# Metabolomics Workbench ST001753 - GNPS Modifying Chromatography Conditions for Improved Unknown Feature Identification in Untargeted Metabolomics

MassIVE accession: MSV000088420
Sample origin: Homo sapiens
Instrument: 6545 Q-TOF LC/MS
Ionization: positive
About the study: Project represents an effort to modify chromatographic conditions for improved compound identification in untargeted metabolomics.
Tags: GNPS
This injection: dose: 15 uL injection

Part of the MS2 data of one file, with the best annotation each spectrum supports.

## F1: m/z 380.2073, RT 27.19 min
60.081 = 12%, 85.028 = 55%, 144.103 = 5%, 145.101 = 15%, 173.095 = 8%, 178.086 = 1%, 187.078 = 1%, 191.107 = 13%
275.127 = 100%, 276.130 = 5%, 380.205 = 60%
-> Ion formula C20H30NO6+; adduct and structure open. Likely class: Fatty Acyls. Estimated probability 1.00.
Peak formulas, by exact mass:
380.205 C20H30NO6+ (precursor)
275.127 C16H19O4+
191.107 C12H15O2+
173.095 C12H13O+
145.101 C11H13+
144.103 C7H14NO2+
85.028 C4H5O2+
60.081 C3H10N+

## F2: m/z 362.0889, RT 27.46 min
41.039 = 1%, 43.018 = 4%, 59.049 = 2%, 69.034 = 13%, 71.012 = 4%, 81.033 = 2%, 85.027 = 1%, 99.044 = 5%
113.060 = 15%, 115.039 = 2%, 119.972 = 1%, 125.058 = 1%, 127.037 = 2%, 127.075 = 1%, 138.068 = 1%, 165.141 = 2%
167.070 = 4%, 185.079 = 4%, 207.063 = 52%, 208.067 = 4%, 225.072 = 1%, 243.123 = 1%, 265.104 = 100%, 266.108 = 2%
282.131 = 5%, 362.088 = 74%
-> topiramate, C12H21NO8S, [M+Na]+, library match (level 2). SMILES CC1(C)OC2COC3(COS(N)(=O)=O)OC(C)(C)OC3C2O1 Regioisomers cannot be ruled out by MS2. Class: Organoheterocyclic compounds > Dioxolopyrans.
Peak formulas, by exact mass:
362.088 C12H21NNaO8S+ (precursor)
282.131 C12H21NNaO5+
265.104 C12H18NaO5+
207.063 C9H12NaO4+
167.070 C9H11O3+
127.075 C7H11O2+
115.039 C5H7O3+
113.060 C6H9O2+
99.044 C5H7O2+
81.033 C5H5O+
71.012 C3H3O2+
69.034 C4H5O+
59.049 C3H7O+

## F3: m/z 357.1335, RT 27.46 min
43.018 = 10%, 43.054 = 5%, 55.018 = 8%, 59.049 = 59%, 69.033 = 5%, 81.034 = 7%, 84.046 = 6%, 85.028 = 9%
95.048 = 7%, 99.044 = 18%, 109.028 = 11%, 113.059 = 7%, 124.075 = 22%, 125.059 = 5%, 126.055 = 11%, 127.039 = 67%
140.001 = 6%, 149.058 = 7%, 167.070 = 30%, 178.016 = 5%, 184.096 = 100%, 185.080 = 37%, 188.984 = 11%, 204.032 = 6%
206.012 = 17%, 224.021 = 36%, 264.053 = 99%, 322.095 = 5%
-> [M+NH4]+, C12H21NO8S, CC1(C)OC2COC3(COS(N)(=O)=O)OC(C)(C)OC3C2O1, topiramate [level 2] Stereochemistry is not determined. Belongs to Organoheterocyclic compounds / Dioxolopyrans.
Peak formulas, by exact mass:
322.095 C12H20NO7S+
264.053 C9H14NO6S+
188.984 C6H5O5S+
185.080 C9H13O4+
184.096 C9H14NO3+
167.070 C9H11O3+
140.001 C2H6NO4S+
127.039 C6H7O3+
126.055 C6H8NO2+
125.059 C7H9O2+
124.075 C7H10NO+
113.059 C6H9O2+
109.028 C6H5O2+
99.044 C5H7O2+
95.048 C6H7O+
85.028 C4H5O2+
81.034 C5H5O+
69.033 C4H5O+
59.049 C3H7O+
55.018 C3H3O+

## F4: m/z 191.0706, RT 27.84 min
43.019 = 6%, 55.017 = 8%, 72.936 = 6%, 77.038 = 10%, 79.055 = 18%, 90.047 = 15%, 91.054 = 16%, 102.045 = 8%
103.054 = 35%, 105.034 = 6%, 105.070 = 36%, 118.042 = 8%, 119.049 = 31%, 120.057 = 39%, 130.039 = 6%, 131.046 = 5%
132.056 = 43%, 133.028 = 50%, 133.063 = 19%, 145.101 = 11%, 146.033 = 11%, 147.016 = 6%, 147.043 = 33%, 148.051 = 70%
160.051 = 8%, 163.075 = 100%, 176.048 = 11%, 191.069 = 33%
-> [M+H-H2O]+ of 3,4-Dimethoxycinnamic acid (C11H12O4); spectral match. COc1ccc(C=CC(=O)O)cc1OC. Class: Phenylpropanoids and polyketides > Cinnamic acids and derivatives.
Peak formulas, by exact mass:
191.069 C11H11O3+ (precursor)
163.075 C10H11O2+
148.051 C9H8O2+•
147.043 C9H7O2+ coumaroyl acylium
133.028 C8H5O2+
132.056 C9H8O+•
120.057 C8H8O+•
119.049 C8H7O+
105.070 C8H9+
105.034 C7H5O+
103.054 C8H7+
91.054 C7H7+ benzyl/tropylium
90.047 C7H6+•
79.055 C6H7+

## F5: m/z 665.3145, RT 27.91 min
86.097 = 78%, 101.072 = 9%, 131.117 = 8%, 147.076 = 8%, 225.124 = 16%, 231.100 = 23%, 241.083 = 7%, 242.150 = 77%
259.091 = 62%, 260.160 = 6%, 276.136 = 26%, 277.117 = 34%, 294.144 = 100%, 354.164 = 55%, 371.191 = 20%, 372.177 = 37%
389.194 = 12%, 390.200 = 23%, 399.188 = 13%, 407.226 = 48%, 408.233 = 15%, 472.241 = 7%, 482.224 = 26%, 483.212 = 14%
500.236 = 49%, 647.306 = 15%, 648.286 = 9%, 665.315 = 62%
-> Ion C30H45N6O11+, likely [M+H]+ of C30H44N6O11; structure open. Likely class: Carboxylic acids and derivatives. Estimated probability 0.97.
Peak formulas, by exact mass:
665.315 C30H45N6O11+ (precursor)
648.286 C30H42N5O11+
483.212 C26H31N2O7+
482.224 C21H32N5O8+
408.233 C17H34N3O8+
407.226 C19H35O9+
399.188 C19H29NO8+•
389.194 C20H27N3O5+•
354.164 C14H22N6O5+•
294.144 C14H20N3O4+
277.117 C14H17N2O4+
260.160 C11H22N3O4+
259.091 C8H13N5O5+•
242.150 C11H20N3O3+
241.083 C11H9N6O+
231.100 C12H13N3O2+•
225.124 C11H17N2O3+
147.076 C5H11N2O3+
131.117 C6H15N2O+
101.072 C4H9N2O+
86.097 C5H12N+
Chance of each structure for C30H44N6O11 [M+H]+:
CC(C)CC(NC(=O)C(CCC(=O)O)NC(=O)C(N)CCC(=O)O)C(=O)NC(CCC(N)=O)C(=O)NC(Cc1ccccc1)C(=O)O (in silico) 0.22
not listed 0.78

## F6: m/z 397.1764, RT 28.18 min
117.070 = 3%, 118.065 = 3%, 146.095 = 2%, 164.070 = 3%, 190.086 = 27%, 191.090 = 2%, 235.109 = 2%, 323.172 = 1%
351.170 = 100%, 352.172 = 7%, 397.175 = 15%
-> Tentative: Benazeprilat (C22H24N2O5, [M+H]+), O=C(O)CN1C(=O)C(NC(CCc2ccccc2)C(=O)O)CCc2ccccc21, or a close isomer. Compound class: Carboxylic acids and derivatives.
Peak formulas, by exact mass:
397.175 C22H25N2O5+ (precursor)
351.170 C21H23N2O3+
190.086 C11H12NO2+
164.070 C9H10NO2+
146.095 C10H12N+
118.065 C8H8N+
117.070 C9H9+

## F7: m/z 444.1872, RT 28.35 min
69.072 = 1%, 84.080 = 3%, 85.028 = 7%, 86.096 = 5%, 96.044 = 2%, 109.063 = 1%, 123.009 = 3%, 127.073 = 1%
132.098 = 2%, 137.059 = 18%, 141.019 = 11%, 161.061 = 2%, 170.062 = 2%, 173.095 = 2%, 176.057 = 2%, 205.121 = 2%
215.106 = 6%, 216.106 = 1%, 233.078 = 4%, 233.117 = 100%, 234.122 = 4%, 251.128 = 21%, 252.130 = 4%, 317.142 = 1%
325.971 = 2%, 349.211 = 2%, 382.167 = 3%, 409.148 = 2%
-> Ion C20H30NO10+, likely [M+NH4]+ of C20H26O10; structure open. Likely class: Organooxygen compounds. Estimated probability 0.97.
Peak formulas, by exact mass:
251.128 C14H19O4+
233.117 C14H17O3+
215.106 C14H15O2+
141.019 C6H5O4+
137.059 C8H9O2+
85.028 C4H5O2+
Chance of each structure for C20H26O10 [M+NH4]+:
delta-CEHC glucuronide, Cc1cc(OC2OC(C(=O)O)C(O)C(O)C2O)cc2c1OC(C)(CCC(=O)O)CC2 0.19
not listed 0.81

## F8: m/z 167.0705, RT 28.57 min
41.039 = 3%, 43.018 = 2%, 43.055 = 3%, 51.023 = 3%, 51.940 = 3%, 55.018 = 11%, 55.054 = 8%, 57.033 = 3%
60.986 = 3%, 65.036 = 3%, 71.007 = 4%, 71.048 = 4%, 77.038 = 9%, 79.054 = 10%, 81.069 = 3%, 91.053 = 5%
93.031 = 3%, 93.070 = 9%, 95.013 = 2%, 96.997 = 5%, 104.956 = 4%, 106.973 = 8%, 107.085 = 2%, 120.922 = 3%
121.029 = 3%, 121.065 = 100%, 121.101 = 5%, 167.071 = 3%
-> Ion C9H11O3+, likely [M+H]+ of C9H10O3; structure open. Estimated probability 0.98.
Peak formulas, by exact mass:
167.071 C9H11O3+ (precursor)
121.065 C8H9O+
93.070 C7H9+
79.054 C6H7+
77.038 C6H5+
55.054 C4H7+
55.018 C3H3O+
